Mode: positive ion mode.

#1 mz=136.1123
136.112 | 1000 <C9H14N+ precursor>
121.089 | 56 <C8H11N+•>
119.049 | 110
118.065 | 16
117.959 | 12
110.035 | 7
107.049 | 9
92.058 | 10
91.054 | 201 <C7H7+ loss of C2H7N>
90.948 | 11
76.933 | 10
72.937 | 11
59.937 | 7
55.935 | 8
Annotation?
Composition C9H14N+; not identified further. Estimated probability 1.00. tR 0.6 min.

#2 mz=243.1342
243.133 | 46 <C11H19N2O4+ precursor>
198.132 | 21
197.129 | 411 <C10H17N2O2+ loss of CH2O2>
141.066 | 26
132.102 | 569 <C6H14NO2+>
129.066 | 70 <C5H9N2O2+>
86.097 | 1000 <C5H12N+>
84.081 | 32
84.045 | 638 <C4H6NO+>
83.061 | 291 <C4H7N2+>
70.065 | 41 <C4H8N+>
What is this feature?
Composition C11H19N2O4+; not identified further. Class: Carboxylic acids and derivatives. Estimated probability 1.00. tR 0.6 min.

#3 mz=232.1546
232.154 | 262 <C11H22NO4+ precursor>
215.139 | 13
187.144 | 53
173.081 | 150 <C8H13O4+ loss of C3H9N>
158.928 | 11
144.102 | 11
132.102 | 70 <C6H14NO2+>
86.097 | 95 <C5H12N+>
86.032 | 33
85.029 | 1000 <C4H5O2+>
84.960 | 18
74.060 | 257 <C3H8NO+>
60.081 | 81 <C3H10N+>
56.050 | 15
Which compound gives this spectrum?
[M+H]+ of CAR 4:0, C11H21NO4 (rule-based lipid annotation). tR 0.6 min.

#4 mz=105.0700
105.070 | 1000 <C8H9+ precursor>
103.054 | 213
97.008 | 19
95.049 | 40
80.058 | 7
79.054 | 224 <C6H7+ loss of C2H2>
78.997 | 5
58.066 | 7
53.039 | 53 <C4H5+ loss of C4H4>
Annotation?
Composition C8H9+; not identified further. Estimated probability 1.00. tR 0.7 min.

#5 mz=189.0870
162.055 | 40
143.118 | 49
143.081 | 208 <C6H11N2O2+ loss of CH2O2>
142.117 | 31
126.055 | 55 <C6H8NO2+ loss of CH5NO2>
116.071 | 1000 <C5H10NO2+ loss of C2H3NO2>
98.060 | 368 <C5H8NO+ loss of C2H5NO3>
86.097 | 277 <C5H12N+>
74.060 | 169 <C3H8NO+>
72.903 | 34
70.065 | 37
61.021 | 27
60.045 | 268 <C2H6NO+>
Annotation?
Composition C7H13N2O4+; not identified further. Estimated probability 0.99. tR 0.7 min.

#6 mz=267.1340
166.086 | 548 <C9H12NO2+>
120.081 | 518 <C8H10N+>
74.060 | 1000 <C3H8NO+>
56.050 | 136 <C3H6N+>
Annotation?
H-Thr-Phe-OH, CC(O)C(N)C(=O)NC(Cc1ccccc1)C(=O)O or a close isomer (C13H18N2O4, [M+H]+). Class: Carboxylic acids and derivatives. Estimated probability 0.93. tR 0.9 min.
Structure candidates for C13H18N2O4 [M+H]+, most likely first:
- H-Thr-Phe-OH, CC(O)C(N)C(=O)NC(Cc1ccccc1)C(=O)O 0.93
- other 0.07

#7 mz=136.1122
136.112 | 1000 <C9H14N+ precursor>
125.961 | 9
121.089 | 54 <C8H11N+•>
119.049 | 10
114.102 | 7
91.054 | 46 <C7H7+ loss of C2H7N>
76.933 | 16
72.938 | 7
55.935 | 14
53.080 | 6
Annotation?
Composition C9H14N+; not identified further. Estimated probability 1.00. tR 0.9 min.

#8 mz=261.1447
261.144 | 52 <C11H21N2O5+ precursor>
244.118 | 109 <C11H18NO5+ loss of NH3>
198.113 | 137 <C10H16NO3+ loss of CH5NO2>
170.996 | 25
170.214 | 21
164.145 | 25
142.049 | 29 <C6H8NO3+>
133.105 | 30
132.102 | 563 <C6H14NO2+>
130.050 | 149 <C5H8NO3+>
129.102 | 29
86.097 | 1000 <C5H12N+>
84.045 | 385 <C4H6NO+>
54.905 | 22
What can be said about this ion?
[M+H]+, C11H20N2O5, CC(C)CC(N=C(O)CCC(N)C(=O)O)C(=O)O, gamma-Glutamylleucine [level 2] Isomers are not excluded. Compound class: Organic acids and derivatives / Carboxylic acids and derivatives. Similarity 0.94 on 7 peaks. tR 1.0 min.

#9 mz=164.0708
164.071 | 1000 <C9H10NO2+ precursor>
146.113 | 27
146.060 | 122 <C9H8NO+ loss of H2O>
137.059 | 34 <C8H9O2+ loss of HCN>
122.060 | 117 <C7H8NO+ loss of C2H2O>
Which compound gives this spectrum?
Likely formula C9H9NO2 ([M+H]+, ion C9H10NO2+). Estimated probability 0.91. tR 1.2 min.
Structure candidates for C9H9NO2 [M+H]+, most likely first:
- 4-amino-6-hydroxy-2,3-dihydroinden-1-one, Nc1cc(O)cc2c1CCC2=O 0.11
- 1,6,7,8-tetrahydroquinoline-2,5-dione, O=C1CCCc2[nH]c(=O)ccc21 0.06
- o-nitrosopropiophenone, CCC(=O)c1ccccc1N=O 0.05
- 5-hydroxy-3,4-dihydro-2(1h)-quinolinone, O=C1CCc2c(O)cccc2N1 0.03
- other 0.75

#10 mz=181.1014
181.101 | 980 <C14H13+ precursor>
179.086 | 152
172.162 | 12
167.080 | 96
166.078 | 1000 <C13H10+•>
165.070 | 462 <C13H9+ loss of CH4>
153.070 | 116 <C12H9+ loss of C2H4>
141.070 | 84 <C11H9+ loss of C3H4>
136.076 | 56
122.842 | 15
115.054 | 27
103.054 | 17
50.038 | 10
Best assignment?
Composition C14H13+; not identified further. Estimated probability 1.00. tR 2.0 min.

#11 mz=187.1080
174.030 | 48
159.113 | 691 <C7H15N2O2+ loss of CO>
141.102 | 46 <C7H13N2O+ loss of CH2O2>
114.091 | 315 <C6H12NO+ loss of C2H3NO2>
88.022 | 243
87.055 | 212 <C3H7N2O+>
72.081 | 1000 <C4H10N+>
70.065 | 185 <C4H8N+>
60.045 | 321 <C2H6NO+>
Which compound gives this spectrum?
Composition C8H15N2O3+; not identified further. Class: Carboxylic acids and derivatives. Estimated probability 1.00. tR 2.1 min.
Structure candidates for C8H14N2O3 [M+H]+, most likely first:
- 3-(hydroxymethyl)-6-propan-2-ylpiperazine-2,5-dione, CC(C)C1NC(=O)C(CO)NC1=O 0.33
- other 0.67

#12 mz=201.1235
183.236 | 74
173.129 | 1000 <C8H17N2O2+ loss of CO>
156.102 | 123 <C8H14NO2+ loss of CH3NO>
142.051 | 76 <C6H8NO3+ loss of C3H9N>
129.102 | 137 <C6H13N2O+ loss of C3H4O2>
128.107 | 348 <C7H14NO+ loss of C2H3NO2>
112.076 | 94 <C6H10NO+ loss of C3H7NO2>
101.071 | 337 <C4H9N2O+>
86.097 | 609 <C5H12N+>
84.045 | 83 <C4H6NO+>
74.060 | 601 <C3H8NO+>
72.081 | 727 <C4H10N+>
60.045 | 115 <C2H6NO+>
56.050 | 98 <C3H6N+>
Which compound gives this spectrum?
Composition C9H17N2O3+; not identified further. Class: Carboxylic acids and derivatives. Estimated probability 0.99. tR 2.1 min.

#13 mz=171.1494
171.149 | 563 <C9H19N2O+ precursor>
148.977 | 534
143.118 | 168 <C7H15N2O+ loss of C2H4>
130.966 | 282
125.962 | 63
107.951 | 64
100.076 | 35
89.940 | 67
89.071 | 564 <C3H9N2O+ loss of C6H10>
86.097 | 68 <C5H12N+ loss of C4H7NO>
83.086 | 128 <C6H11+ loss of C3H8N2O>
83.054 | 34
72.081 | 1000 <C4H10N+ loss of C5H9NO>
72.045 | 430 <C3H6NO+ loss of C6H13N>
Identity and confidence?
Likely formula C9H18N2O ([M+H]+, ion C9H19N2O+). Estimated probability 0.96. tR 2.1 min.
Structure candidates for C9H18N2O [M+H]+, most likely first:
- 3-Cyclohexyl-1,1-dimethylurea, CN(C)C(=O)NC1CCCCC1 0.11
- other 0.89

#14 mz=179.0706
179.071 | 1000 <C10H11O3+ precursor>
161.060 | 117 <C10H9O2+ loss of H2O>
155.975 | 17
151.075 | 85 <C9H11O2+ loss of CO>
137.060 | 18 <C8H9O2+ loss of C2H2O>
134.086 | 12
133.065 | 17 <C9H9O+ loss of CH2O2>
123.044 | 316 <C7H7O2+ loss of C3H4O>
119.049 | 68 <C8H7O+ loss of C2H4O2>
91.055 | 16 <C7H7+ loss of C3H4O3>
64.904 | 10
58.066 | 15
Annotation?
Likely formula C10H10O3 ([M+H]+, ion C10H11O3+). Estimated probability 0.94. tR 2.2 min.
Structure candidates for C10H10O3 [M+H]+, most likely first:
- 5,6-dihydroxy-2-methyl-2,3-dihydroinden-1-one, CC1Cc2cc(O)c(O)cc2C1=O 0.18
- 3-(3,4-dihydroxyphenyl)-2-methylprop-2-enal, CC(C=O)=Cc1ccc(O)c(O)c1 0.04
- 6,7-dihydroxy-3,4-dihydro-2H-naphthalen-1-one, O=C1CCCc2cc(O)c(O)cc21 0.03
- other 0.75

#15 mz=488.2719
465.399 | 76
286.141 | 320
187.072 | 269 <C7H11N2O4+>
171.114 | 107 <C8H15N2O2+>
159.077 | 310 <C6H11N2O3+>
143.118 | 299 <C7H15N2O+>
132.103 | 142 <C6H14NO2+>
129.102 | 98 <C6H13N2O+>
88.041 | 64
86.097 | 493 <C5H12N+>
82.000 | 59
72.081 | 1000 <C4H10N+>
70.066 | 100 <C4H8N+>
66.018 | 61
What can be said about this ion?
Likely formula C21H37N5O8 ([M+H]+, ion C21H38N5O8+). Class: Carboxylic acids and derivatives. Estimated probability 0.96. tR 2.3 min.
Structure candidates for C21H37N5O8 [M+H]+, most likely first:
- CC(C)CC(NC(=O)C(C)NC(=O)C(CC(=O)O)NC(=O)C(C)NC(=O)C(N)C(C)C)C(=O)O (in silico) 0.10
- other 0.90

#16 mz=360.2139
320.397 | 61
243.135 | 276
229.119 | 429 <C10H17N2O4+>
201.123 | 353 <C9H17N2O3+>
197.130 | 57
183.114 | 58
132.102 | 72 <C6H14NO2+>
129.103 | 90 <C6H13N2O+>
102.055 | 82 <C4H8NO2+>
86.097 | 310 <C5H12N+>
84.081 | 71 <C5H10N+>
84.045 | 81 <C4H6NO+>
72.081 | 1000 <C4H10N+>
70.066 | 108 <C4H8N+>
What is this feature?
Likely formula C16H29N3O6 ([M+H]+, ion C16H30N3O6+). Estimated probability 0.99. tR 2.4 min.

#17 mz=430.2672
412.257 | 53 <C19H34N5O5+ loss of H2O>
355.235 | 48 <C17H31N4O4+ loss of C2H5NO2>
242.151 | 54
224.140 | 193 <C11H18N3O2+>
214.155 | 277 <C10H20N3O2+>
197.129 | 316 <C10H17N2O2+>
196.145 | 334 <C10H18N3O+>
189.124 | 151 <C8H17N2O3+>
169.133 | 38
141.066 | 84 <C6H9N2O2+>
129.066 | 90 <C5H9N2O2+>
86.097 | 1000 <C5H12N+>
84.045 | 85 <C4H6NO+>
83.061 | 76 <C4H7N2+>
What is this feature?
Likely formula C19H35N5O6 ([M+H]+, ion C19H36N5O6+). Class: Polypeptides. Estimated probability 0.90. tR 2.4 min.
Structure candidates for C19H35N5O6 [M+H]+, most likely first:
- CC(C)CC(NC(=O)C(N)CCC(N)=O)C(=O)NC(CC(C)C)C(=O)NCC(=O)O 0.17
- other 0.83

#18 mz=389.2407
379.268 | 34
201.124 | 198 <C9H17N2O3+>
189.123 | 281 <C8H17N2O3+>
183.817 | 28
173.128 | 631 <C8H17N2O2+>
129.103 | 38
128.134 | 29
111.127 | 37
87.055 | 72 <C3H7N2O+>
86.097 | 1000 <C5H12N+>
84.081 | 40
70.066 | 43 <C4H8N+>
Identity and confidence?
Likely formula C17H32N4O6 ([M+H]+, ion C17H33N4O6+). Class: Polypeptides. Estimated probability 0.98. tR 2.5 min.
Structure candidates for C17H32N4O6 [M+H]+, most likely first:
- CC(C)CC(NC(=O)C(N)CO)C(=O)NC(CC(C)C)C(=O)NCC(=O)O (in silico) 0.12
- CCC(C)C(NC(=O)C(N)CO)C(=O)NC(CC(C)C)C(=O)NCC(=O)O (in silico) 0.03
- other 0.85

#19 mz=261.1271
261.127 | 495 <C11H21N2O3S+ precursor>
242.856 | 34
215.122 | 275
192.810 | 39
172.079 | 224 <C8H14NOS+ loss of C3H7NO2>
158.118 | 386 <C8H16NO2+>
132.102 | 456 <C6H14NO2+>
129.102 | 43 <C6H13N2O+>
125.159 | 33
112.112 | 44 <C7H14N+>
102.037 | 1000 <C4H8NS+>
86.097 | 583 <C5H12N+>
85.011 | 394 <C4H5S+>
84.081 | 63 <C5H10N+>
What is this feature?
Likely formula C11H20N2O3S ([M+H]+, ion C11H21N2O3S+). Class: Carboxylic acids and derivatives. Estimated probability 0.99. tR 2.6 min.

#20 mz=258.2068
258.206 | 1000 <C14H28NO3+ precursor>
241.199 | 36
240.196 | 471 <C14H26NO2+ loss of H2O>
223.190 | 7
222.186 | 100 <C14H24NO+ loss of 2 H2O>
95.086 | 15
81.070 | 16
70.066 | 34 <C4H8N+>
67.055 | 5
Best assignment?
Likely formula C14H27NO3 ([M+H]+, ion C14H28NO3+). Estimated probability 0.95. tR 2.6 min.
Structure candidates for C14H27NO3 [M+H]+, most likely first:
- CC1NC(CCCCCCCC(=O)O)CCC1O 0.21
- other 0.79

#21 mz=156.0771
156.077 | 1000 <C6H10N3O2+ precursor>
139.050 | 71 <C6H7N2O2+ loss of NH3>
131.974 | 48
115.964 | 34
114.966 | 23
113.964 | 152
113.071 | 499 <C5H9N2O+ loss of HNCO>
97.028 | 23 <C5H5O2+ loss of CH5N3>
96.044 | 134 <C5H6NO+ loss of CH4N2O>
90.948 | 41
86.097 | 20
72.937 | 154
70.065 | 58 <C4H8N+ loss of C2H2N2O2>
61.040 | 33
Best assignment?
Likely formula C6H9N3O2 ([M+H]+, ion C6H10N3O2+). Class: Diazines. Estimated probability 0.94. tR 2.6 min.
Structure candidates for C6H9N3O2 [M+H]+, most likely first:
- 6-amino-5-ethyl-1H-pyrimidine-2,4-dione, CCc1c(N)[nH]c(=O)[nH]c1=O 0.30
- other 0.70

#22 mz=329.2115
329.211 | 1000 <C21H29O3+ precursor>
311.200 | 242 <C21H27O2+ loss of H2O>
293.190 | 80 <C21H25O+ loss of 2 H2O>
287.201 | 392 <C19H27O2+ loss of C2H2O>
285.186 | 89 <C19H25O2+ loss of C2H4O>
269.191 | 320 <C19H25O+ loss of C2H4O2>
251.179 | 67 <C19H23+ loss of C2H6O3>
243.174 | 88 <C17H23O+ loss of C4H6O2>
241.159 | 75 <C17H21O+ loss of C4H8O2>
227.179 | 75 <C17H23+>
171.117 | 212 <C13H15+>
86.097 | 97
85.065 | 460 <C5H9O+>
70.066 | 110
Annotation?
Formula only (level 4): ion C21H29O3+; adduct uncertain. tR 2.6 min.

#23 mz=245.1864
222.741 | 52
146.118 | 510 <C7H16NO2+ loss of C5H9NO>
86.097 | 854 <C5H12N+>
72.081 | 1000 <C4H10N+>
70.066 | 95 <C4H8N+>
50.977 | 42
What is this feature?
Likely formula C12H24N2O3 ([M+H]+, ion C12H25N2O3+). Class: Carboxylic acids and derivatives. Estimated probability 0.99. tR 2.7 min.

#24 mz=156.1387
156.139 | 1000 <C9H18NO+ precursor>
139.112 | 84 <C9H15O+ loss of NH3>
115.964 | 30
113.071 | 110
111.117 | 213 <C8H15+ loss of CH3NO>
100.076 | 31 <C5H10NO+ loss of C4H8>
97.101 | 62 <C7H13+ loss of C2H5NO>
96.044 | 29
86.097 | 735 <C5H12N+ loss of C4H6O>
72.081 | 137 <C4H10N+ loss of C5H8O>
71.086 | 153 <C5H11+ loss of C4H7NO>
69.070 | 520 <C5H9+ loss of C4H9NO>
57.070 | 141 <C4H9+ loss of C5H9NO>
55.055 | 30 <C4H7+>
Which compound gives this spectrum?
Composition C9H18NO+; not identified further. Estimated probability 1.00. tR 2.7 min.

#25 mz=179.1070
179.107 | 238 <C11H15O2+ precursor>
161.096 | 180 <C11H13O+ loss of H2O>
156.970 | 13
143.086 | 13 <C11H11+ loss of 2 H2O>
137.096 | 163 <C9H13O+ loss of C2H2O>
133.101 | 293 <C10H13+ loss of CH2O2>
120.089 | 30
119.086 | 1000 <C9H11+ loss of C2H4O2>
117.070 | 26 <C9H9+ loss of C2H6O2>
116.002 | 14
105.070 | 62 <C8H9+ loss of C3H6O2>
91.054 | 219 <C7H7+ loss of C4H8O2>
79.054 | 18 <C6H7+>
56.965 | 21
Annotation?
Level 3: related to the [M+H-H2O]+ ion of 3-hydroxy-4,6-nonadienoic acid, CCC=CC=CC(O)CC(=O)O, with +C2H2 (+26.0157 Da). Ion formula C11H15O2+. Most simply C2H2 more (two carbons and a double bond), position undetermined. Treat the relationship as a lead only. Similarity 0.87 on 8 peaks. tR 2.7 min.

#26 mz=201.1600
184.134 | 60 <C10H18NO2+ loss of NH3>
173.129 | 394 <C8H17N2O2+ loss of C2H4>
156.139 | 777 <C9H18NO+ loss of CH3NO>
156.103 | 45 <C8H14NO2+ loss of C2H7N>
139.112 | 19
128.107 | 80 <C7H14NO+ loss of C3H7NO>
111.117 | 69 <C8H15+ loss of C2H6N2O2>
87.055 | 142 <C3H7N2O+>
86.097 | 1000 <C5H12N+>
72.081 | 46 <C4H10N+>
71.086 | 29
69.070 | 118 <C5H9+>
60.045 | 177 <C2H6NO+>
57.071 | 24
Identity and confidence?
Composition C10H21N2O2+; not identified further. Estimated probability 0.98. tR 2.7 min.

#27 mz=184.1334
157.133 | 22
156.139 | 130 <C9H18NO+ loss of CO>
111.117 | 107 <C8H15+ loss of C2H3NO2>
100.112 | 16
97.101 | 20
87.100 | 21
86.097 | 1000 <C5H12N+ loss of C5H6O2>
86.060 | 15
84.960 | 20
72.081 | 112 <C4H10N+>
71.086 | 163 <C5H11+>
69.070 | 427 <C5H9+>
57.070 | 160 <C4H9+>
55.055 | 24
Identity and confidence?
Composition C10H18NO2+; not identified further. Estimated probability 1.00. tR 2.8 min.

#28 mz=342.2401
342.241 | 67 <C17H32N3O4+ precursor>
229.154 | 727 <C11H21N2O3+>
218.759 | 45
211.145 | 51 <C11H19N2O2+>
183.150 | 233 <C10H19N2O+>
172.163 | 53
86.097 | 281 <C5H12N+>
84.081 | 61
70.065 | 1000 <C4H8N+>
What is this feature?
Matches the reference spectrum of diprotin A. Formula C17H31N3O4, ion [M+H]+, structure CCC(C)C(N)C(=O)N1CCCC1C(=O)NC(C(=O)O)C(C)CC. No standard was run, so an isomer is possible. Class: Organic acids and derivatives / Carboxylic acids and derivatives. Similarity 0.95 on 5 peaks. tR 2.8 min.

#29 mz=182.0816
176.981 | 59
165.055 | 187 <C9H9O3+ loss of NH3>
164.071 | 337 <C9H10NO2+ loss of H2O>
147.045 | 86 <C9H7O2+ loss of H2O + NH3>
140.952 | 85
136.076 | 1000 <C8H10NO+ loss of CH2O2>
133.104 | 41
123.045 | 207 <C7H7O2+ loss of C2H5NO>
121.102 | 56
119.050 | 87 <C8H7O+ loss of CH5NO2>
116.972 | 58
91.055 | 55 <C7H7+ loss of C2H5NO3>
73.020 | 43
61.918 | 31
What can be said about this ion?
Likely formula C9H11NO3 ([M+H]+, ion C9H12NO3+). Estimated probability 0.88. tR 2.9 min.

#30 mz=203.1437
203.143 | 384 <C14H19O+ precursor>
185.133 | 77 <C14H17+ loss of H2O>
175.149 | 14
160.120 | 96
159.117 | 1000 <C12H15+ loss of C2H4O>
157.102 | 23
133.102 | 13
133.065 | 28
131.086 | 13
126.055 | 18
120.089 | 27
119.086 | 513 <C9H11+ loss of C5H8O>
86.097 | 22
70.066 | 16
Annotation?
Composition C14H19O+; not identified further. Estimated probability 0.99. tR 2.9 min.

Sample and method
Species: Rattus
Mass spectrometer: Q Exactive
Preparation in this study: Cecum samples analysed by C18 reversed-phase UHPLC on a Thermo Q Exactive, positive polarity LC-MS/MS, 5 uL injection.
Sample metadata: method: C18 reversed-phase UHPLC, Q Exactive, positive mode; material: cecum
Study: SEED - Rat Cecum
